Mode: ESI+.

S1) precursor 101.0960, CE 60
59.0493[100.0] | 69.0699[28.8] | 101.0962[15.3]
The ion is C6H13O+. Estimated probability 0.99. tR 10.9 min.
Peak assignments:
m/z 101.0962 C6H13O+ (precursor)
m/z 69.0699 C5H9+ (loss of CH4O)
m/z 59.0493 C3H7O+ (loss of C3H6)

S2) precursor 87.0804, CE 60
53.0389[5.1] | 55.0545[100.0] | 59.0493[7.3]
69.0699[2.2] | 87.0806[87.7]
Likely formula C5H10O ([M+H]+, ion C5H11O+). Estimated probability 1.00. tR 11.0 min.
Candidates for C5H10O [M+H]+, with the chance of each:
Pentanal, CCCCC=O (0.06)
2-Pentanone, CCCC(C)=O (0.05)
Isovaleraldehyde, CC(C)CC=O (0.05)
other (0.84)
Peak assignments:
m/z 87.0806 C5H11O+ (precursor)
m/z 59.0493 C3H7O+ (loss of C2H4)
m/z 55.0545 C4H7+ (loss of CH4O)
m/z 53.0389 C4H5+ (loss of CH6O)

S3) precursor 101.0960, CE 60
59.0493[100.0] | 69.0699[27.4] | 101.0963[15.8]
The ion is C6H13O+. Estimated probability 0.99. tR 11.0 min.
Peak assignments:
m/z 101.0963 C6H13O+ (precursor)
m/z 69.0699 C5H9+ (loss of CH4O)
m/z 59.0493 C3H7O+ (loss of C3H6)

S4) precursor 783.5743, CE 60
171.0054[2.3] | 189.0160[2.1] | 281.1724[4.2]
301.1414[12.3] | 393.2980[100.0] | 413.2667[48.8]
Unknown. tR 11.1 min.

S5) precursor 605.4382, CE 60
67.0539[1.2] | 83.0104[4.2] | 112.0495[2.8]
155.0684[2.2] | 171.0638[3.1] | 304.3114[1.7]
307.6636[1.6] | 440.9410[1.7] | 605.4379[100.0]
Unknown. tR 11.1 min.

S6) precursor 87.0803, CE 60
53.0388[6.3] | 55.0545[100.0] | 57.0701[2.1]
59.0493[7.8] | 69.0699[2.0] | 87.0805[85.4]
Likely formula C5H10O ([M+H]+, ion C5H11O+). Estimated probability 1.00. tR 11.1 min.
Candidates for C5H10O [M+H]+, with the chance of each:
Pentanal, CCCCC=O (0.06)
2-Pentanone, CCCC(C)=O (0.05)
Isovaleraldehyde, CC(C)CC=O (0.05)
other (0.84)
Peak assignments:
m/z 87.0805 C5H11O+ (precursor)
m/z 59.0493 C3H7O+ (loss of C2H4)
m/z 55.0545 C4H7+ (loss of CH4O)
m/z 53.0388 C4H5+ (loss of CH6O)

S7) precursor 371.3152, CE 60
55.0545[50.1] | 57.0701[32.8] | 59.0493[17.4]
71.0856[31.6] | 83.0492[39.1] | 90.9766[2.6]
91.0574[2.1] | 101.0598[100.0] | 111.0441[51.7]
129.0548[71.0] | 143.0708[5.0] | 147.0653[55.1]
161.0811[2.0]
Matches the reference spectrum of Di(2-ethylhexyl) adipate. Formula C22H42O4, ion [M+H]+, structure CCCCC(CC)COC(=O)CCCCC(=O)OCC(CC)CCCC. tR 11.2 min.
Peak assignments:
m/z 147.0653 C6H11O4+
m/z 129.0548 C6H9O3+
m/z 111.0441 C6H7O2+
m/z 101.0598 C5H9O2+
m/z 83.0492 C5H7O+
m/z 71.0856 C5H11+
m/z 57.0701 C4H9+ (*CCCC)
m/z 55.0545 C4H7+

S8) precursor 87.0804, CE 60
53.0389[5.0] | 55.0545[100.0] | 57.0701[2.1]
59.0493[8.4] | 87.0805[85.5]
The ion is C5H11O+. Likely class: Organooxygen compounds. Estimated probability 1.00. tR 11.3 min.
Peak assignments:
m/z 87.0805 C5H11O+ (precursor)
m/z 59.0493 C3H7O+ (loss of C2H4)
m/z 55.0545 C4H7+ (loss of CH4O)
m/z 53.0389 C4H5+ (loss of CH6O)

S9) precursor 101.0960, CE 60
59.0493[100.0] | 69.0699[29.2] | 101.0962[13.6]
The ion is C6H13O+. Estimated probability 0.99. tR 11.3 min.
Peak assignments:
m/z 101.0962 C6H13O+ (precursor)
m/z 69.0699 C5H9+ (loss of CH4O)
m/z 59.0493 C3H7O+ (loss of C3H6)

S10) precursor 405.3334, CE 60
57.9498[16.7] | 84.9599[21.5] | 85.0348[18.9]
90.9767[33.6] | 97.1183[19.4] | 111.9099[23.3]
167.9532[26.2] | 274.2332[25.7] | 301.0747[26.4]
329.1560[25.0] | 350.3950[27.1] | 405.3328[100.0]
Unknown. tR 11.4 min.

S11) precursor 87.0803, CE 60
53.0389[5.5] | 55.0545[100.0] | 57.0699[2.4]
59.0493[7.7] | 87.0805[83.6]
The ion is C5H11O+. Estimated probability 1.00. tR 11.4 min.
Peak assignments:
m/z 87.0805 C5H11O+ (precursor)
m/z 59.0493 C3H7O+ (loss of C2H4)
m/z 55.0545 C4H7+ (loss of CH4O)
m/z 53.0389 C4H5+ (loss of CH6O)

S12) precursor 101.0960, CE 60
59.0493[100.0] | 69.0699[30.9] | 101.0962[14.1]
The ion is C6H13O+. Estimated probability 0.99. tR 11.5 min.
Peak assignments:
m/z 101.0962 C6H13O+ (precursor)
m/z 69.0699 C5H9+ (loss of CH4O)
m/z 59.0493 C3H7O+ (loss of C3H6)

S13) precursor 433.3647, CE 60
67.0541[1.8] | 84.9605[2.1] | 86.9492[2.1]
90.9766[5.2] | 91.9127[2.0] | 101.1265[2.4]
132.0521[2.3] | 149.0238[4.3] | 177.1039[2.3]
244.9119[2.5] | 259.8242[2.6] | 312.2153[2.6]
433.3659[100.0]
No confident match or formula. tR 11.5 min.

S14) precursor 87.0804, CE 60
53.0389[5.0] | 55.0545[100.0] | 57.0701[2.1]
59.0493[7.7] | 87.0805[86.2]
The ion is C5H11O+. Estimated probability 1.00. tR 11.6 min.
Peak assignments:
m/z 87.0805 C5H11O+ (precursor)
m/z 59.0493 C3H7O+ (loss of C2H4)
m/z 55.0545 C4H7+ (loss of CH4O)
m/z 53.0389 C4H5+ (loss of CH6O)

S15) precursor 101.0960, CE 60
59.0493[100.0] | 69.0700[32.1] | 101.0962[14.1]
The ion is C6H13O+. Estimated probability 0.99. tR 11.6 min.
Peak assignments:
m/z 101.0962 C6H13O+ (precursor)
m/z 69.0700 C5H9+ (loss of CH4O)
m/z 59.0493 C3H7O+ (loss of C3H6)

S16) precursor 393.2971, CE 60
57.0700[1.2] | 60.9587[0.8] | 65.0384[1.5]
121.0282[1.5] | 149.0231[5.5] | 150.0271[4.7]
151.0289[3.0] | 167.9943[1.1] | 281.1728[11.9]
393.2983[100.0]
C22H42O4, seen as [M+Na]+. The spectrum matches Di(2-ethylhexyl) adipate, CCCCC(CC)COC(=O)CCCCC(=O)OCC(CC)CCCC (MSI level 2). No standard was run, so an isomer is possible. tR 11.6 min.
Peak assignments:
m/z 393.2983 C22H42NaO4+ (precursor)
m/z 281.1728 C14H26NaO4+
m/z 57.0700 C4H9+ (*CCCC)

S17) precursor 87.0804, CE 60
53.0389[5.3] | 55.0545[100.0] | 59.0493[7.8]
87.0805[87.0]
The ion is C5H11O+. Estimated probability 1.00. tR 11.7 min.
Peak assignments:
m/z 87.0805 C5H11O+ (precursor)
m/z 59.0493 C3H7O+ (loss of C2H4)
m/z 55.0545 C4H7+ (loss of CH4O)
m/z 53.0389 C4H5+ (loss of CH6O)

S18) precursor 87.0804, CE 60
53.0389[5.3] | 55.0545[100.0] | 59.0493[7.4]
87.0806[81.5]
Likely formula C5H10O ([M+H]+, ion C5H11O+). Estimated probability 1.00. tR 11.9 min.
Candidates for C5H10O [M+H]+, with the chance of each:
Pentanal, CCCCC=O (0.06)
2-Pentanone, CCCC(C)=O (0.05)
Isovaleraldehyde, CC(C)CC=O (0.05)
other (0.84)
Peak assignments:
m/z 87.0806 C5H11O+ (precursor)
m/z 59.0493 C3H7O+ (loss of C2H4)
m/z 55.0545 C4H7+ (loss of CH4O)
m/z 53.0389 C4H5+ (loss of CH6O)

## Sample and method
Organism or sample type: Cormus domestica
Instrument: Thermo Q Exactive Orbitrap
Material: fruit
Time: T1 (harvest ripening stage 1)
Extract: ethanol:water 4:1
Method: positive mode, data-dependent top5 MS2
Sample: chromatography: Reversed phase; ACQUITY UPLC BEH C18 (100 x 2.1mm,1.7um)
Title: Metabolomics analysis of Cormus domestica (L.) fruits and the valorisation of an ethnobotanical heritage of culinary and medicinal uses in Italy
